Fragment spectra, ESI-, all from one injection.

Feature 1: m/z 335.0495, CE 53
69.0093, int 12 C2HN2O-; 96.0213, int 11 C3H2N3O-; 124.0165, int 23 C4H2N3O2-; 167.0221, int 100 C5H3N4O3- (loss of C5H4N4O3)
Call: The ion is C10H7N8O6-. Observed at 8.9 min.

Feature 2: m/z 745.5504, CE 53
78.9594, int 100 O3P-; 168.0442, int 6 C4H11NO4P-; 685.5293, int 6 C38H74N2O6P- (loss of C2H4O2); 745.5532, int 9 C40H78N2O8P- (precursor)
Call: Likely formula C39H77N2O6P ([M+HCOO]-, ion C40H78N2O8P-). Observed at 8.9 min.

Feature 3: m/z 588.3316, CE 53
59.0137, int 6 C2H3O2-; 78.9594, int 65 O3P-; 152.9967, int 4; 168.0440, int 4; 303.2330, int 12 C20H31O2-; 528.3098, int 98 C27H47NO7P- (loss of C2H4O2)
588.3313, int 100 C29H51NO9P- (precursor)
Call: Lipid: LPC 20:4 (C28H50NO7P, [M+HCOO]-). Observed at 9.0 min.

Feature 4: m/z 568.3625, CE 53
78.9594, int 34 O3P-; 283.2644, int 100 C18H35O2-; 508.3408, int 48 C25H51NO7P- (loss of C2H4O2); 568.3624, int 67 C27H55NO9P- (precursor)
Call: lysophosphatidylcholine; LPC 18:0; C26H54NO7P; [M+HCOO]-. The spectrum gives chain length, not branching or attachment site. Observed at 9.0 min.

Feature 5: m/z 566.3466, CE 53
62.9301, int 4; 78.9594, int 36 O3P-; 281.2486, int 100 C18H33O2-; 506.3250, int 59; 566.3467, int 79 C27H53NO9P- (precursor)
Call: lysophosphatidylcholine; LPC 18:1; C26H52NO7P; [M+HCOO]-. Observed at 9.0 min.

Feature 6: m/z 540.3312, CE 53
60.0393, int 3; 78.9593, int 31 O3P-; 255.2334, int 100 C16H31O2-; 480.3098, int 51 C23H47NO7P- (loss of C2H4O2); 540.3311, int 68 C25H51NO9P- (precursor)
Call: LPC 16:0, C24H50NO7P, [M+HCOO]-; lysophosphatidylcholine by its class-specific fragments. The spectrum gives chain length, not branching or attachment site. Observed at 9.1 min.

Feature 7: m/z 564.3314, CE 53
56.0367, int 4; 78.9593, int 52 O3P-; 168.0436, int 4; 279.2331, int 99 C18H31O2-; 504.3098, int 75 C25H47NO7P- (loss of C2H4O2); 564.3313, int 100 C27H51NO9P- (precursor)
Call: Level 3: LPC 18:2 | C26H50NO7P | [M+HCOO]-. Observed at 9.1 min.

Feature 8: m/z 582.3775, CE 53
61.9886, int 10; 78.9594, int 100 O3P-; 91.9760, int 28; 123.8400, int 11; 192.1167, int 9; 297.2803, int 87 C19H37O2-
421.8385, int 10; 430.4675, int 11; 522.3565, int 43 C26H53NO7P- (loss of C2H4O2); 582.3787, int 57 C28H57NO9P- (precursor)
Call: [M+HCOO]- of LPC 19:0, C27H56NO7P (rule-based lipid annotation). Observed at 9.2 min.

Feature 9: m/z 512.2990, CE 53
78.9594, int 73 O3P-; 91.9727, int 3; 152.9970, int 4; 168.0446, int 5 C4H11NO4P-; 199.2373, int 3; 224.0701, int 4 C7H15NO5P-
227.1796, int 4; 227.2024, int 100 C14H27O2-; 452.2784, int 60 C21H43NO7P- (loss of C2H4O2); 512.2992, int 63 C23H47NO9P- (precursor)
Call: lysophosphatidylcholine; LPC 14:0; C22H46NO7P; [M+HCOO]-. The spectrum gives chain length, not branching or attachment site. Observed at 9.3 min.

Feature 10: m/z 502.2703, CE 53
78.9594, int 77; 152.9965, int 3; 168.0439, int 4; 224.0699, int 5; 227.2022, int 100 C14H27O2-; 452.2786, int 50
502.2707, int 38 C22H46ClNO7P- (precursor)
Call: Lipid LPC 14:0 (C22H46NO7P, [M+Cl]-); chains and positions are not fixed. Observed at 9.4 min.

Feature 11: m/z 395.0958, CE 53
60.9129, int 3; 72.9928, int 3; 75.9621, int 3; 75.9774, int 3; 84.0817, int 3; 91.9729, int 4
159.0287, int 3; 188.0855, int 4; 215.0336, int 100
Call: No confident match or formula. Observed at 9.5 min.

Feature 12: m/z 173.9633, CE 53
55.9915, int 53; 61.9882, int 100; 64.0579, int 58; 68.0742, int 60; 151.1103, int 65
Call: Not annotated. Observed at 10.6 min.

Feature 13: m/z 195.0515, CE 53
59.0138, int 51 C2H3O2- (loss of C4H8O5); 71.0139, int 12 C3H3O2- (loss of C3H8O5); 72.9933, int 13 C2HO3- (loss of C4H10O4); 75.0090, int 100 C2H3O3- (loss of C4H8O4); 79.9578, int 10; 84.9316, int 9
91.9758, int 11; 129.0209, int 11; 177.0421, int 23; 195.0520, int 76 C6H11O7- (precursor)
Call: The ion is C6H11O7-. Observed at 12.1 min.

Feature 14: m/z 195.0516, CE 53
51.0096, int 8 H3O3- (loss of C6H8O4); 59.0137, int 37 C2H3O2- (loss of C4H8O5); 63.9511, int 11; 72.9933, int 15 C2HO3- (loss of C4H10O4); 75.0089, int 100 C2H3O3- (loss of C4H8O4); 92.1052, int 10
177.0418, int 11 C6H9O6- (loss of H2O); 195.0512, int 55 C6H11O7- (precursor)
Call: The ion is C6H11O7-. Observed at 12.5 min.

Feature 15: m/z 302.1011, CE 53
78.9595, int 100 O3P-; 152.9970, int 7 C3H6O5P- (loss of C6H15NO3); 168.0448, int 15; 242.0803, int 42 C7H17NO6P- (loss of C2H4O2); 302.0993, int 4 C9H21NO8P- (precursor)
Call: The ion is C9H21NO8P-. Observed at 14.2 min.

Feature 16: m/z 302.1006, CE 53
78.9593, int 100 O3P-; 92.1199, int 46; 105.0567, int 41 C4H9O3- (loss of C5H12NO5P); 125.9175, int 38; 238.7944, int 39
Call: The ion is C9H21NO8P-. Observed at 14.6 min.

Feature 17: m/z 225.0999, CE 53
58.0297, int 18 C2H4NO- (loss of C7H9N3O2); 67.0302, int 9; 80.0384, int 19 C4H4N2-•; 81.0463, int 32 C4H5N2- from *Cc1cnc[nH]1; 91.9722, int 5; 93.0467, int 19 C5H5N2- (loss of C4H8N2O3)
110.0738, int 100; 127.0530, int 6; 130.8904, int 5; 137.0369, int 5 C6H5N2O2- from *C(Cc1cnc[nH]1)C(=O)O; 154.0633, int 50 C6H8N3O2- from *NC(Cc1cnc[nH]1)C(=O)O; 225.1001, int 44 C9H13N4O3- (precursor)
Call: [M-H]- of Carnosine (C9H14N4O3); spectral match. NCCC(=O)NC(Cc1cnc[nH]1)C(=O)O. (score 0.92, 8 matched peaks). Observed at 16.9 min.

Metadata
Source: Rattus norvegicus
Instrument: Thermo Q Exactive Orbitrap
Preparation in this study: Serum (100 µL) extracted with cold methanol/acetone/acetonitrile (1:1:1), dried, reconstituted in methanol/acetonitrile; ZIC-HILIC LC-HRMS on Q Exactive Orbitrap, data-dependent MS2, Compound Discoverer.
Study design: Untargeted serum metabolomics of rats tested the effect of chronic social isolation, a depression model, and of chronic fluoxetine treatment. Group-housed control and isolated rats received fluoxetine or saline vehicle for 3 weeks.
Time: 3 weeks treatment
Material: serum
Health: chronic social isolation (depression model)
Treatment: vehicle (saline)
Data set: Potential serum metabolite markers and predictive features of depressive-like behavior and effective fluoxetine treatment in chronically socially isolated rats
